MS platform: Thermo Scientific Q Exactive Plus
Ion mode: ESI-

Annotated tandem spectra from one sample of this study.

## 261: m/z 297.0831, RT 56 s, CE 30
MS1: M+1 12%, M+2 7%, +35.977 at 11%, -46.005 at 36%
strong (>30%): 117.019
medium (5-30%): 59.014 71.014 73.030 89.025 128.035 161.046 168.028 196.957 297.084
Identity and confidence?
The ion is C10H17O10-. Confidence 0.99.
Assigned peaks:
  59.014 C2H3O2-
  71.014 C3H3O2-
  73.030 C3H5O2-
  89.025 C3H5O3-
  117.019 C4H5O4-
  161.046 C6H9O5-
  196.957 C3HO10-
  297.084 precursor

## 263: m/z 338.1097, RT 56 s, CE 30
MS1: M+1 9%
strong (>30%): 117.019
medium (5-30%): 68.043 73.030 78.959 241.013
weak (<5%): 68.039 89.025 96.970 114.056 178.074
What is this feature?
The ion is C12H20NO10-. Confidence 0.96.
Assigned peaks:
  73.030 C3H5O2-
  117.019 C4H5O4-

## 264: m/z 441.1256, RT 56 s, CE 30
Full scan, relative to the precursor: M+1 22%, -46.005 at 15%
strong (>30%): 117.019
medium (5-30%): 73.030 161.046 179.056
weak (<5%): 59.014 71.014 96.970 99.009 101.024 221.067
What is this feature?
The ion is C16H25O14-. Confidence 0.98.
Assigned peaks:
  71.014 C3H3O2-
  73.030 C3H5O2-
  99.009 C4H3O3-
  101.024 C4H5O3-
  117.019 C4H5O4-
  161.046 C6H9O5-
  179.056 C6H11O6-
  221.067 C8H13O7-

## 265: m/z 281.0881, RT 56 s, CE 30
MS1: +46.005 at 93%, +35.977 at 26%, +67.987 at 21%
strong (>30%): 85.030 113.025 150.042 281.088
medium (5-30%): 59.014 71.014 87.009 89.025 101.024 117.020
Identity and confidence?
The ion is C10H17O9-. Confidence 0.95.
Assigned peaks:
  59.014 C2H3O2-
  71.014 C3H3O2-
  85.030 C4H5O2-
  87.009 C3H3O3-
  89.025 C3H5O3-
  101.024 C4H5O3-
  113.025 C5H5O3-
  117.020 C4H5O4-
  281.088 precursor

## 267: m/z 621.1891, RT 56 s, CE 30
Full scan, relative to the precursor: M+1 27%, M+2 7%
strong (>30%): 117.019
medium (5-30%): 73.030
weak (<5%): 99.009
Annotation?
Level 4: C22H37O20-.
Assigned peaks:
  73.030 C3H5O2-
  117.019 C4H5O4-

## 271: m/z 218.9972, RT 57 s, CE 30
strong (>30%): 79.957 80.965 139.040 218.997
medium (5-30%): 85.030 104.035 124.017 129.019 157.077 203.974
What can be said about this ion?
Likely formula C7H8O6S ([M-H]-, ion C7H7O6S-). Likely class: Organic sulfuric acids and derivatives. Confidence 0.94.
Ranked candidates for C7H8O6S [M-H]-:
  COc1cc(OS(=O)(=O)O)ccc1O (in silico) (13%)
  (4-hydroxy-2-methoxyphenyl) hydrogen sulfate, COc1cc(O)ccc1OS(=O)(=O)O (9%)
  2-methylpyrogallol sulfate, COc1c(O)cccc1OS(=O)(=O)O (6%)
  something else (72%)
Assigned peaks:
  80.965 HO3S-
  85.030 C4H5O2-
  124.017 C6H4O3-•
  129.019 C5H5O4-
  139.040 C7H7O3-
  203.974 C6H4O6S-•
  218.997 precursor

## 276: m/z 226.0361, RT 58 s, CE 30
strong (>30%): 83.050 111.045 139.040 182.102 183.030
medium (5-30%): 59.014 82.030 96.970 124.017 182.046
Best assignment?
The ion is C9H8NO6-. Confidence 0.95.
Assigned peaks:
  59.014 C2H3O2-
  82.030 C4H4NO-
  111.045 C6H7O2-
  139.040 C7H7O3-
  182.046 C8H8NO4-
  183.030 C8H7O5-

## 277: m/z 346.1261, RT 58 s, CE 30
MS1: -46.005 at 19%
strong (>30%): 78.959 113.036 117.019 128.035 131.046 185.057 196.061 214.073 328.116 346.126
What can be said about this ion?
The ion is C13H20N3O8-. Confidence 1.00.
Assigned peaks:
  113.036 C4H5N2O2-
  117.019 C4H5O4-
  128.035 C5H6NO3-
  131.046 C4H7N2O3-
  185.057 C7H9N2O4-
  196.061 C9H10NO4-
  214.073 C9H12NO5-
  328.116 C13H18N3O7-
  346.126 precursor

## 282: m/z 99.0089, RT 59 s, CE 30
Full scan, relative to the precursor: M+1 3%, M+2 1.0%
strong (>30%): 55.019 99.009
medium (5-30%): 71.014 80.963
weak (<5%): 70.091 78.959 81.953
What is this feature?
Likely formula C4H4O3 ([M-H]-, ion C4H3O3-). Confidence 0.95.
Ranked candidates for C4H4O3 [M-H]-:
  Succinic anhydride, O=C1CCC(=O)O1 (30%)
  Vinylglyoxylate, C=CC(=O)C(=O)O (13%)
  4-oxobut-3-enoic acid, O=C=CCC(=O)O (4%)
  something else (53%)
Assigned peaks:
  55.019 C3H3O-
  71.014 C3H3O2-
  99.009 precursor

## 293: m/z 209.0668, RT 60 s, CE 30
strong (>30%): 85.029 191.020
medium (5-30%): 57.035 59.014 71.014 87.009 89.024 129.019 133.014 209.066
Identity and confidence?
The ion is C7H13O7-. Confidence 1.00.
Assigned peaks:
  57.035 C3H5O-
  59.014 C2H3O2-
  71.014 C3H3O2-
  85.029 C4H5O2-
  87.009 C3H3O3-
  89.024 C3H5O3-
  129.019 C5H5O4-
  133.014 C4H5O5-
  209.066 precursor

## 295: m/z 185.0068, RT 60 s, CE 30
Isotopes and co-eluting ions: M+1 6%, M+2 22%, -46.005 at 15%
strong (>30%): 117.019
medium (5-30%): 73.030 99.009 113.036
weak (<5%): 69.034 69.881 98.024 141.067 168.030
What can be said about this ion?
The ion is C5H6NaO6-. This ion alone may not settle the call. Confidence 0.96.
Assigned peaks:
  73.030 C3H5O2-
  99.009 C4H3O3-
  117.019 C4H5O4-

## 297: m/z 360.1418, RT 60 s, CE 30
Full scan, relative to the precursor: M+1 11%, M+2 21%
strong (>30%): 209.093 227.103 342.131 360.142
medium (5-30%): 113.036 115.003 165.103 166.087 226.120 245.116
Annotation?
Likely formula C14H23N3O8 ([M-H]-, ion C14H22N3O8-). Likely class: Polypeptides. Confidence 0.99.
Assigned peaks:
  113.036 C4H5N2O2-
  115.003 C4H3O4-
  165.103 C9H13N2O-
  166.087 C9H12NO2-
  209.093 C10H13N2O3-
  226.120 C10H16N3O3-
  227.103 C10H15N2O4-
  342.131 C14H20N3O7-
  360.142 precursor
